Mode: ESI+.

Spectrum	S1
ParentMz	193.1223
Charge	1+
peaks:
193.1221[100] C12H17O2+ (precursor)
91.0546[49] C7H7+
149.0959[45] C10H13O+ (loss of C2H4O)
175.1115[30] C12H15O+ (loss of H2O)
147.1166[18] C11H15+ (loss of CH2O2)
157.1014[17] C12H13+ (loss of 2 H2O)
147.0802[16] C10H11O+ (loss of C2H6O)
133.1012[12] C10H13+ (loss of C2H4O2)
133.0283[12]
178.0258[10]
$$$$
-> Composition C12H17O2+; not identified further. Retention 2.1 min.
Chance of each structure for C12H16O2 [M+H]+: Dimethylbenzylcarbinyl acetate, CC(=O)OC(C)(C)Cc1ccccc1, p=23%; 6-phenylhexanoic acid, O=C(O)CCCCCc1ccccc1, p=4%; something else, p=73%

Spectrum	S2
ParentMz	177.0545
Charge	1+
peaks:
145.0282[100] C9H5O2+ (loss of CH4O)
177.0548[62] C10H9O3+ (precursor)
59.0497[43]
117.0337[39] C8H5O+ (loss of C2H4O2)
159.1163[26]
121.1013[24]
149.0590[23] C9H9O2+ (loss of CO)
93.0700[18] C7H9+ (loss of C3O3)
95.0854[17]
107.0853[14]
$$$$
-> Ion C10H9O3+, likely [M+H]+ of C10H8O3; structure open. Retention 2.1 min.

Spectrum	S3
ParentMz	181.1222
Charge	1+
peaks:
121.1013[100] C9H13+ (loss of C2H4O2)
163.1113[54] C11H15O+ (loss of H2O)
93.0702[31] C7H9+ (loss of C4H8O2)
107.0855[25] C8H11+ (loss of C3H6O2)
145.1012[21] C11H13+ (loss of 2 H2O)
153.1381[20]
97.0648[16] C6H9O+ (loss of C5H8O)
135.1165[16] C10H15+ (loss of CH2O2)
135.0803[15] C9H11O+ (loss of C2H6O)
181.1208[13] C11H17O2+ (precursor)
$$$$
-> Composition C11H17O2+; not identified further. Retention 2.2 min.

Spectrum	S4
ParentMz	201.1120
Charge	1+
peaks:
109.0650[100] C7H9O+ (loss of C3H8O3)
81.0702[39] C6H9+
145.1011[12]
113.9640[10]
114.0551[8]
159.9686[8]
159.1172[8]
57.0657[7]
92.0876[7]
55.0548[6] C4H7+
$$$$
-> Composition C10H17O4+; not identified further. Retention 2.3 min.

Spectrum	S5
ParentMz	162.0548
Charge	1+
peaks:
118.0652[100] C8H8N+ (loss of CO2)
162.0548[50] C9H8NO2+ (precursor)
144.0443[14] C9H6NO+ (loss of H2O)
116.0497[7] C8H6N+ (loss of CH2O2)
134.0596[5] C8H8NO+ (loss of CO)
91.0547[5] C7H7+ (loss of C2HNO2)
138.9857[3]
144.0808[3]
115.9704[2]
72.0450[1]
$$$$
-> Putatively Indole-3-carboxylic acid (C9H7NO2, [M+H]+): O=C(O)c1c[nH]c2ccccc12. Compound class: Indoles and derivatives. Retention 2.3 min.

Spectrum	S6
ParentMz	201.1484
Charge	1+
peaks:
109.0650[100] C7H9O+ (loss of C4H12O2)
147.1167[71] C11H15+ (loss of 3 H2O)
81.0703[48] C6H9+
123.1168[31] C9H15+ (loss of C2H6O3)
165.1273[30] C11H17O+ (loss of 2 H2O)
121.1012[23] C9H13+ (loss of C2H8O3)
105.0701[23] C8H9+ (loss of C3H12O3)
69.0703[20] C5H9+
107.0857[15] C8H11+ (loss of C3H10O3)
95.0858[12] C7H11+
$$$$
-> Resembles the [M+H]+ spectrum of 10-Hydroxydecanoic acid (O=C(O)CCCCCCCCCO, m/z 189.1485); the precursor differs by +C. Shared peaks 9, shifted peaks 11. Likely C11H20O3, observed as [M+H]+. The formula is firmer than the structure. Retention 2.3 min.

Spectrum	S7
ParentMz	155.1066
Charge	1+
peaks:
95.0859[100] C7H11+ (loss of C2H4O2)
109.1013[49] C8H13+ (loss of CH2O2)
67.0548[33] C5H7+ (loss of C4H8O2)
71.0498[24] C4H7O+ (loss of C5H8O)
81.0704[15] C6H9+ (loss of C3H6O2)
113.9636[14]
72.9377[14]
137.0956[13] C9H13O+ (loss of H2O)
131.9740[12]
55.9349[12]
$$$$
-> Composition C9H15O2+; not identified further. Retention 2.3 min.
Chance of each structure: 5-pentyl-3H-furan-2-one, CCCCCC1=CCC(=O)O1 as [M+H]+, p=9%; 4-oxononanoic acid, CCCCCC(=O)CCC(=O)O as [M+H-H2O]+, p=6%; something else, p=85%

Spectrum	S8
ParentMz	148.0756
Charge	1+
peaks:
148.0755[100] C9H10NO+ (precursor)
130.0652[26] C9H8N+ (loss of H2O)
120.0808[17] C8H10N+ (loss of CO)
133.0520[14] C8H7NO+•
105.0336[8] C7H5O+ (loss of C2H5N)
103.0543[7] C8H7+ (loss of CH3NO)
130.0286[4]
79.0545[1] C6H7+ (loss of C3H3NO)
118.0645[1] C8H8N+ (loss of CH2O)
92.0578[1]
$$$$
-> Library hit: 3-methyl-2-oxindole; C9H9NO; [M+H]+; CC1C(O)=Nc2ccccc21. Class: Indoles and derivatives. Retention 2.3 min.

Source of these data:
Source: Streptomyces sp.
MS platform: Q Exactive HF
Title: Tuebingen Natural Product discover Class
Tags: Natural compounds, Streptomyces
